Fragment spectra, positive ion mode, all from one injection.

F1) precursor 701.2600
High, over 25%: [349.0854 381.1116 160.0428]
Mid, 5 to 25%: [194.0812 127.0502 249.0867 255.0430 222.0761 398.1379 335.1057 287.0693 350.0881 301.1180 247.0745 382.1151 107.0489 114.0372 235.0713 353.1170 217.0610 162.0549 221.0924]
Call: Ion C28H49N2O14S2+; neutral C28H45NO14S2, RDBE 7; structure open. Eluted at 2.2 min.
Annotated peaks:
  398.1379: C19H26O7S+•
  301.1180: C16H17N2O4+
  249.0867: C12H13N2O4+
  235.0713: C11H11N2O4+
  222.0761: C11H12NO4+
  221.0924: C11H13N2O3+
  217.0610: C11H9N2O3+
  194.0812: C10H12NO3+
  162.0549: C9H8NO2+
  160.0428: C6H10NO2S+
  127.0502: C5H7N2O2+
  114.0372: C5H8NS+
  107.0489: C7H7O+

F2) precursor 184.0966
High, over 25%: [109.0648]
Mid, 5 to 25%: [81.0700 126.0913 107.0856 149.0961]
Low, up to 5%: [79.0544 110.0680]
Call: Ion C9H14NO3+, likely [M+H]+ of C9H13NO3; structure open. Class: Carboxylic acids and derivatives. (p = 0.71). Eluted at 2.3 min.
Annotated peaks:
  126.0913: C7H12NO+
  109.0648: C7H9O+
  107.0856: C8H11+
  81.0700: C6H9+
  79.0544: C6H7+

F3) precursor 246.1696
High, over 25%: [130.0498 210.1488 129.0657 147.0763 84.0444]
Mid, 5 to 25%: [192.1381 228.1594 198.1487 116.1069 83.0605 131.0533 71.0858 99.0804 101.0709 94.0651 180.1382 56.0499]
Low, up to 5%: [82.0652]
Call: The ion is C12H24NO4+. (p = 0.99). Eluted at 2.3 min.
Annotated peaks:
  228.1594: C12H22NO3+
  210.1488: C12H20NO2+
  198.1487: C11H20NO2+
  192.1381: C12H18NO+
  180.1382: C11H18NO+
  130.0498: C5H8NO3+
  116.1069: C6H14NO+
  99.0804: C6H11O+
  94.0651: C6H8N+
  84.0444: C4H6NO+
  82.0652: C5H8N+
  71.0858: C5H11+
  56.0499: C3H6N+

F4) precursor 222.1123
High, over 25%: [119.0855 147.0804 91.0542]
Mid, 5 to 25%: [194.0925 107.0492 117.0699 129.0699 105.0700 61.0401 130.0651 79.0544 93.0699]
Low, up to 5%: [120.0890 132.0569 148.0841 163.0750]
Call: The ion is C12H16NO3+. Class: Carboxylic acids and derivatives. (p = 1.00). Eluted at 2.3 min.
Annotated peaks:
  163.0750: C10H11O2+
  147.0804: C10H11O+
  130.0651: C9H8N+
  129.0699: C10H9+
  119.0855: C9H11+
  117.0699: C9H9+
  107.0492: C7H7O+
  105.0700: C8H9+
  93.0699: C7H9+
  91.0542: C7H7+
  79.0544: C6H7+

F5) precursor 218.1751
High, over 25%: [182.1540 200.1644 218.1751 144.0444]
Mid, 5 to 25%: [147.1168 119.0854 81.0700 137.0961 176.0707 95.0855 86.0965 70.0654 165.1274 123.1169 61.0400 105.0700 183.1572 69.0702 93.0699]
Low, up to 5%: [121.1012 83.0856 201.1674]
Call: Ion C11H24NO3+, likely [M+H]+ of C11H23NO3; structure open. (p = 0.84). Eluted at 2.3 min.
Possible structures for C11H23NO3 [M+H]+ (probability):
  11-amino-10-hydroxyundecanoic acid, NCC(O)CCCCCCCCC(=O)O 0.15
  11-amino-6-hydroxyundecanoic acid, NCCCCCC(O)CCCCC(=O)O 0.07
  something else 0.78
Annotated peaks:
  218.1751: C11H24NO3+ (precursor)
  200.1644: C11H22NO2+
  182.1540: C11H20NO+
  165.1274: C11H17O+
  147.1168: C11H15+
  137.0961: C9H13O+
  123.1169: C9H15+
  121.1012: C9H13+
  119.0854: C9H11+
  105.0700: C8H9+
  95.0855: C7H11+
  93.0699: C7H9+
  86.0965: C5H12N+
  83.0856: C6H11+
  81.0700: C6H9+
  70.0654: C4H8N+
  69.0702: C5H9+

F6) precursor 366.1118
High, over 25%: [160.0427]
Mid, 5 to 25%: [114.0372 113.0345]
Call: Ion C16H20N3O5S+, likely [M+H]+ of C16H19N3O5S; structure open. Class: Peptidomimetics. (p = 0.99). Eluted at 2.4 min.
Possible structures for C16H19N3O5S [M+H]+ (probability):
  amoxicillin diketopiperazine, CC1(C)SC(C2NC(=O)C(c3ccc(O)cc3)NC2=O)NC1C(=O)O 0.18
  something else 0.82
Annotated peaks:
  160.0427: C6H10NO2S+
  114.0372: C5H8NS+
  113.0345: C4H5N2O2+

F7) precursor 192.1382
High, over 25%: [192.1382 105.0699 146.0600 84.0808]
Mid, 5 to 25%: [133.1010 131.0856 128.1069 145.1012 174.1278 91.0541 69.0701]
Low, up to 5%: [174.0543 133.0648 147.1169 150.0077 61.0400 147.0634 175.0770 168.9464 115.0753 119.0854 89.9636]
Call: The ion is C12H18NO+. (p = 0.99). Eluted at 2.4 min.
Annotated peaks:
  192.1382: C12H18NO+ (precursor)
  174.1278: C12H16N+
  147.1169: C11H15+
  145.1012: C11H13+
  133.1010: C10H13+
  133.0648: C9H9O+
  131.0856: C10H11+
  128.1069: C7H14NO+
  119.0854: C9H11+
  105.0699: C8H9+
  91.0541: C7H7+
  84.0808: C5H10N+
  69.0701: C5H9+

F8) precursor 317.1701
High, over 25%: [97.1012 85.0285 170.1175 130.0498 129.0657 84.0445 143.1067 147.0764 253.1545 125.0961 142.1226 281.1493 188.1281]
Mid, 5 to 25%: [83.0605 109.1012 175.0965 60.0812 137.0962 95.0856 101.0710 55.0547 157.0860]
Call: Ion C14H25N2O6+, likely [M+H]+ of C14H24N2O6; structure open. Class: Carboxylic acids and derivatives. (p = 1.00). Eluted at 2.4 min.
Annotated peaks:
  281.1493: C14H21N2O4+
  253.1545: C13H21N2O3+
  188.1281: C9H18NO3+
  175.0965: C8H15O4+
  170.1175: C9H16NO2+
  157.0860: C8H13O3+
  147.0764: C5H11N2O3+
  143.1067: C8H15O2+
  142.1226: C8H16NO+
  137.0962: C9H13O+
  130.0498: C5H8NO3+
  129.0657: C5H9N2O2+
  125.0961: C8H13O+
  109.1012: C8H13+
  101.0710: C4H9N2O+
  97.1012: C7H13+
  95.0856: C7H11+
  85.0285: C4H5O2+
  84.0445: C4H6NO+
  83.0605: C4H7N2+
  60.0812: C3H10N+
  55.0547: C4H7+

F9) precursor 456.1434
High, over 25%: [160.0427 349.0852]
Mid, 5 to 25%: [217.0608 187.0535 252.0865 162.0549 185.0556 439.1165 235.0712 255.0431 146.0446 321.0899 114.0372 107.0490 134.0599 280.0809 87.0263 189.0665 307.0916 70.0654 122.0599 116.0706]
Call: Ion formula probably C19H26N3O8S+. (p = 0.65). Eluted at 2.4 min.
Annotated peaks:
  439.1165: C19H23N2O8S+
  349.0852: C16H17N2O5S+
  321.0899: C15H17N2O4S+
  280.0809: C13H14NO6+
  255.0431: C10H11N2O4S+
  252.0865: C12H14NO5+
  235.0712: C11H11N2O4+
  217.0608: C11H9N2O3+
  189.0665: C10H9N2O2+
  185.0556: C7H9N2O4+
  162.0549: C9H8NO2+
  160.0427: C6H10NO2S+
  146.0446: C5H8NO4+
  134.0599: C8H8NO+
  122.0599: C7H8NO+
  116.0706: C5H10NO2+
  114.0372: C5H8NS+
  107.0490: C7H7O+
  87.0263: C4H7S+
  70.0654: C4H8N+

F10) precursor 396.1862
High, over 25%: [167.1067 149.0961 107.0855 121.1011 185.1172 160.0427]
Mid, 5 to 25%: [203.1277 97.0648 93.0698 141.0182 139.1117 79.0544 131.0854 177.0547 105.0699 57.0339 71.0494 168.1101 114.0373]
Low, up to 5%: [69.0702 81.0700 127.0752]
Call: Ion C16H30NO10+, likely [M+NH4]+ of C16H26O10; structure open. (p = 0.99). Eluted at 2.4 min.
Annotated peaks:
  203.1277: C10H19O4+
  185.1172: C10H17O3+
  177.0547: C10H9O3+
  167.1067: C10H15O2+
  149.0961: C10H13O+
  141.0182: C6H5O4+
  139.1117: C9H15O+
  131.0854: C10H11+
  127.0752: C7H11O2+
  121.1011: C9H13+
  107.0855: C8H11+
  105.0699: C8H9+
  97.0648: C6H9O+
  93.0698: C7H9+
  81.0700: C6H9+
  79.0544: C6H7+
  71.0494: C4H7O+
  69.0702: C5H9+
  57.0339: C3H5O+

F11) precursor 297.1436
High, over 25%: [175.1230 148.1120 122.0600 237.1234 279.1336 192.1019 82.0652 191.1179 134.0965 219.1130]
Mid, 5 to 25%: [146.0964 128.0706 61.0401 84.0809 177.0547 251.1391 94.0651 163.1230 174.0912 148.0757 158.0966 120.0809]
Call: Ion C14H21N2O5+, likely [M+H]+ of C14H20N2O5; structure open. (p = 0.77). Eluted at 2.4 min.
Possible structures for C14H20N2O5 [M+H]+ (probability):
  CC(=O)NC(CCCCn1c(C=O)ccc1CO)C(=O)O (in silico) 0.07
  CC(=O)OCc1ccc(C=O)n1CCCCC(N)C(=O)O (in silico) 0.03
  something else 0.90
Annotated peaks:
  279.1336: C14H19N2O4+
  251.1391: C13H19N2O3+
  237.1234: C12H17N2O3+
  219.1130: C12H15N2O2+
  192.1019: C11H14NO2+
  191.1179: C11H15N2O+
  177.0547: C10H9O3+
  175.1230: C11H15N2+
  174.0912: C11H12NO+
  163.1230: C10H15N2+
  158.0966: C11H12N+
  148.1120: C10H14N+
  148.0757: C9H10NO+
  146.0964: C10H12N+
  134.0965: C9H12N+
  128.0706: C6H10NO2+
  122.0600: C7H8NO+
  120.0809: C8H10N+
  94.0651: C6H8N+
  84.0809: C5H10N+
  82.0652: C5H8N+

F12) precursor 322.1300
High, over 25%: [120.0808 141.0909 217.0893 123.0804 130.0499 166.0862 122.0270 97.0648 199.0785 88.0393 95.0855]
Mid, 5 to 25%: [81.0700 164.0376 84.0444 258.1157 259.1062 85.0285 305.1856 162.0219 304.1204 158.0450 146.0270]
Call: Ion C13H24NO6S+, likely [M+H]+ of C13H23NO6S; structure open. Class: Carboxylic acids and derivatives. (p = 0.98). Eluted at 2.4 min.
Annotated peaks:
  304.1204: C13H22NO5S+
  259.1062: C11H17NO6+•
  258.1157: C12H20NO3S+
  217.0893: C10H17O3S+
  199.0785: C10H15O2S+
  166.0862: C9H12NO2+
  164.0376: C5H10NO3S+
  162.0219: C5H8NO3S+
  158.0450: C6H8NO4+
  146.0270: C5H8NO2S+
  141.0909: C8H13O2+
  130.0499: C5H8NO3+
  123.0804: C8H11O+
  122.0270: C3H8NO2S+
  120.0808: C8H10N+
  97.0648: C6H9O+
  95.0855: C7H11+
  88.0393: C3H6NO2+
  85.0285: C4H5O2+
  84.0444: C4H6NO+
  81.0700: C6H9+

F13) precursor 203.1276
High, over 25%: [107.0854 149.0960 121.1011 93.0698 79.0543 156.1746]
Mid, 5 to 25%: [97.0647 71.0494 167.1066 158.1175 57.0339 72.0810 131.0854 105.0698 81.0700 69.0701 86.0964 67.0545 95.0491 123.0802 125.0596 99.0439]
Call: Ion C10H19O4+, likely [M+H]+ of C10H18O4; structure open. (p = 0.96). Eluted at 2.5 min.
Annotated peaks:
  167.1066: C10H15O2+
  149.0960: C10H13O+
  131.0854: C10H11+
  125.0596: C7H9O2+
  123.0802: C8H11O+
  121.1011: C9H13+
  107.0854: C8H11+
  105.0698: C8H9+
  99.0439: C5H7O2+
  97.0647: C6H9O+
  95.0491: C6H7O+
  93.0698: C7H9+
  81.0700: C6H9+
  79.0543: C6H7+
  71.0494: C4H7O+
  69.0701: C5H9+
  67.0545: C5H7+
  57.0339: C3H5O+

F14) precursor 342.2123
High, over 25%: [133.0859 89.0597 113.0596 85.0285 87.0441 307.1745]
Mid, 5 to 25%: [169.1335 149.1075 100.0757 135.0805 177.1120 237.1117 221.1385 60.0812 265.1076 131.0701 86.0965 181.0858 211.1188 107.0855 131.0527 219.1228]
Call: Ion C14H32NO8+, likely [M+NH4]+ of C14H28O8; structure open. Class: Organooxygen compounds. (p = 0.98). Eluted at 2.5 min.
Annotated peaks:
  307.1745: C14H27O7+
  221.1385: C10H21O5+
  181.0858: C10H13O3+
  177.1120: C8H17O4+
  135.0805: C9H11O+
  133.0859: C6H13O3+
  131.0701: C6H11O3+
  113.0596: C6H9O2+
  107.0855: C8H11+
  89.0597: C4H9O2+
  87.0441: C4H7O2+
  85.0285: C4H5O2+

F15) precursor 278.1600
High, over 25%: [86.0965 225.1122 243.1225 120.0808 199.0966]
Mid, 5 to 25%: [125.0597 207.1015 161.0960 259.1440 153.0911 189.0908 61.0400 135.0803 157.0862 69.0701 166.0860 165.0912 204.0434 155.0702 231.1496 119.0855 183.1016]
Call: The ion is C12H24NO6+. (p = 0.99). Eluted at 2.5 min.
Annotated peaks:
  243.1225: C12H19O5+
  225.1122: C12H17O4+
  207.1015: C12H15O3+
  199.0966: C10H15O4+
  189.0908: C12H13O2+
  183.1016: C10H15O3+
  166.0860: C9H12NO2+
  165.0912: C10H13O2+
  161.0960: C11H13O+
  157.0862: C8H13O3+
  153.0911: C9H13O2+
  135.0803: C9H11O+
  125.0597: C7H9O2+
  119.0855: C9H11+
  69.0701: C5H9+

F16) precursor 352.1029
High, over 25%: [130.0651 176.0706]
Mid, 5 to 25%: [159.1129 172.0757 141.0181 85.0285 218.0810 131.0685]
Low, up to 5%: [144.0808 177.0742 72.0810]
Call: Ion C16H18NO8+, likely [M+H]+ of C16H17NO8; structure open. (p = 1.00). Eluted at 2.5 min.
Possible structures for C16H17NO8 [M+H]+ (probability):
  O=C(O)Cc1cn(C2OC(C(=O)O)C(O)C(O)C2O)c2ccccc12 (in silico) 0.19
  Indolylacetylglucuronide, O=C(Cc1c[nH]c2ccccc12)OC1OC(C(=O)O)C(O)C(O)C1O 0.04
  something else 0.77
Annotated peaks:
  218.0810: C12H12NO3+
  176.0706: C10H10NO2+
  172.0757: C11H10NO+
  144.0808: C10H10N+
  141.0181: C6H5O4+
  130.0651: C9H8N+
  85.0285: C4H5O2+
  72.0810: C4H10N+

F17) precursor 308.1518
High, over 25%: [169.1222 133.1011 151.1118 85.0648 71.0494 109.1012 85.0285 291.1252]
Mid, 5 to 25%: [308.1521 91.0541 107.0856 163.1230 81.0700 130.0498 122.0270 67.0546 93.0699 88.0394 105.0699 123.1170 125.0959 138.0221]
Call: Ion C13H26NO5S+, likely [M+H]+ of C13H25NO5S; structure open. Class: Carboxylic acids and derivatives. (p = 0.95). Eluted at 2.5 min.
Annotated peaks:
  308.1521: C13H26NO5S+ (precursor)
  291.1252: C13H23O5S+
  169.1222: C10H17O2+
  151.1118: C10H15O+
  138.0221: C3H8NO3S+
  133.1011: C10H13+
  130.0498: C5H8NO3+
  125.0959: C8H13O+
  123.1170: C9H15+
  122.0270: C3H8NO2S+
  109.1012: C8H13+
  107.0856: C8H11+
  105.0699: C8H9+
  93.0699: C7H9+
  91.0541: C7H7+
  88.0394: C3H6NO2+
  85.0648: C5H9O+
  85.0285: C4H5O2+
  81.0700: C6H9+
  71.0494: C4H7O+
  67.0546: C5H7+

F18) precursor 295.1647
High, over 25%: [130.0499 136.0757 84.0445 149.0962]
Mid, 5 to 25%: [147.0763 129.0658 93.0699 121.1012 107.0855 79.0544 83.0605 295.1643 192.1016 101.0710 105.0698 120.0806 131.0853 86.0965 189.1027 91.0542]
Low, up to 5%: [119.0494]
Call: Ion C15H23N2O4+, likely [M+H]+ of C15H22N2O4; structure open. Class: Carboxylic acids and derivatives. (p = 0.91). Eluted at 2.6 min.
Annotated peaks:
  295.1643: C15H23N2O4+ (precursor)
  192.1016: C11H14NO2+
  189.1027: C11H13N2O+
  149.0962: C10H13O+
  147.0763: C5H11N2O3+
  136.0757: C8H10NO+
  131.0853: C10H11+
  130.0499: C5H8NO3+
  129.0658: C5H9N2O2+
  121.1012: C9H13+
  120.0806: C8H10N+
  119.0494: C8H7O+
  107.0855: C8H11+
  105.0698: C8H9+
  101.0710: C4H9N2O+
  93.0699: C7H9+
  91.0542: C7H7+
  86.0965: C5H12N+
  84.0445: C4H6NO+
  83.0605: C4H7N2+
  79.0544: C6H7+

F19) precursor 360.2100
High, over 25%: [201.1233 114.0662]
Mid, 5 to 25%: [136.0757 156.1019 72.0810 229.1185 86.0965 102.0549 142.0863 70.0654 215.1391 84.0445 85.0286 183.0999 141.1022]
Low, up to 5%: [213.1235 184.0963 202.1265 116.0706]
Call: Ion C16H30N3O6+, likely [M+H]+ of C16H29N3O6; structure open. (p = 0.94). Eluted at 2.6 min.
Annotated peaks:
  229.1185: C10H17N2O4+
  215.1391: C10H19N2O3+
  213.1235: C10H17N2O3+
  201.1233: C9H17N2O3+
  184.0963: C9H14NO3+
  156.1019: C8H14NO2+
  142.0863: C7H12NO2+
  141.1022: C7H13N2O+
  136.0757: C8H10NO+
  114.0662: C4H8N3O+
  102.0549: C4H8NO2+
  86.0965: C5H12N+
  85.0286: C4H5O2+
  84.0445: C4H6NO+
  72.0810: C4H10N+
  70.0654: C4H8N+

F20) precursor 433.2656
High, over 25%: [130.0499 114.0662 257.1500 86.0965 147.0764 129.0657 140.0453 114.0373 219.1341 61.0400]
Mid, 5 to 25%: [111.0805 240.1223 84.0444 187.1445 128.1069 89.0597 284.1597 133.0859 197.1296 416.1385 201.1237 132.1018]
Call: Ion C19H37N4O7+, likely [M+H]+ of C19H36N4O7; structure open. Class: Polypeptides. (p = 0.94). Eluted at 2.6 min.
Annotated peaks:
  284.1597: C13H22N3O4+
  257.1500: C12H21N2O4+
  240.1223: C12H18NO4+
  219.1341: C9H19N2O4+
  201.1237: C9H17N2O3+
  187.1445: C9H19N2O2+
  147.0764: C5H11N2O3+
  140.0453: C5H6N3O2+
  133.0859: C6H13O3+
  132.1018: C6H14NO2+
  130.0499: C5H8NO3+
  129.0657: C5H9N2O2+
  128.1069: C7H14NO+
  114.0662: C4H8N3O+
  111.0805: C7H11O+
  89.0597: C4H9O2+
  86.0965: C5H12N+
  84.0444: C4H6NO+

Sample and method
Organism: Homo sapiens
Instrument: Q Exactive
Preparation in this study: Urine analyzed by C18 reversed-phase UHPLC on a Q Exactive mass spectrometer in positive ionization mode.
Study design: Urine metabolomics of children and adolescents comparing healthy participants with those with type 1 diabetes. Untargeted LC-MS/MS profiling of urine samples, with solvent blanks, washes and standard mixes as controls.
Material: urine
Clinical group: healthy
Method: C18 RP-UHPLC positive mode, Q Exactive
Title: SEED Grants - - Urine
Keywords: GNPS, Urine, SEED Grants, Metabolomics
